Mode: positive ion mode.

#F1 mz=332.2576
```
91.0547 11% = C7H7+
93.0703 19% = C7H9+
95.0495 4%
98.9845 11%
103.0545 11% = C8H7+
121.0648 100% = C8H9O+
212.2007 20% = C13H26NO+
332.2579 88% = precursor
```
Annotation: Composition C21H34NO2+; not identified further. CE 27.5.

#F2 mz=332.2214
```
57.0707 7% = C4H9+
71.0862 8% = C5H11+
81.0705 3% = C6H9+
85.1017 5% = C6H13+
95.0860 4% = C7H11+
98.9846 3%
115.0544 2% = C9H7+
131.0491 2% = C9H7O+
143.0488 3% = C10H7O+
149.0594 2% = C9H9O2+
160.0755 5% = C10H10NO+
161.0596 3% = C10H9O2+
176.0709 1% = C10H10NO2+
177.0785 7% = C10H11NO2+•
178.0860 29% = C10H12NO2+
201.0779 3%
314.2107 3% = C20H28NO2+
332.2215 100% = precursor
```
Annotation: Composition C20H30NO3+; not identified further. CE 27.5.

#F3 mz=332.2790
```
55.0551 4% = C4H7+
56.0503 4% = C3H6N+
60.0452 100% = C2H6NO+
67.0550 10% = C5H7+
69.0705 5% = C5H9+
79.0549 6% = C6H7+
81.0704 15% = C6H9+
91.0548 5% = C7H7+
93.0703 7% = C7H9+
95.0860 9% = C7H11+
98.9845 26%
107.0858 5% = C8H11+
109.1011 4%
121.1010 4% = C9H13+
278.2471 6% = C18H32NO+
296.2578 10% = C18H34NO2+
314.2686 17% = C18H36NO3+
332.2790 85% = precursor
```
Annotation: Likely formula C18H37NO4 ([M+H]+, ion C18H38NO4+). CE 27.5.
Possible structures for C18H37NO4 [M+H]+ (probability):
OCC(O)CCCCCCCCCCC1CCC(O)C(CO)N1 (14%)
none of these (86%)

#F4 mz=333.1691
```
98.9845 11%
175.0388 10% = C10H7O3+
187.0387 4%
189.0181 3%
203.0337 3%
315.1585 100% = C19H23O4+
316.1616 5%
```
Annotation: Composition C19H25O5+; not identified further. CE 27.5.

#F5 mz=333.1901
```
69.0342 22% = C4H5O+
69.0706 16% = C5H9+
81.0341 15% = C5H5O+
85.0289 57% = C4H5O2+
86.0605 31%
95.0859 36% = C7H11+
97.0288 18% = C5H5O2+
99.0808 13% = C6H11O+
109.0285 12% = C6H5O2+
109.1013 15% = C8H13+
113.0962 37% = C7H13O+
127.0390 15% = C6H7O3+
127.1117 34% = C8H15O+
135.1166 25% = C10H15+
145.0493 14% = C6H9O4+
153.1272 100% = C10H17O+
171.1377 63% = C10H19O2+
333.1922 12% = precursor
```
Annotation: Composition C16H29O7+; not identified further. CE 27.5.

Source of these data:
Species named by the depositors: Houttuynia cordata
Mass spectrometer: Q Exactive
Study: Reference metabolome of Houttuynia cordata, several tissues, redundant spectra removed
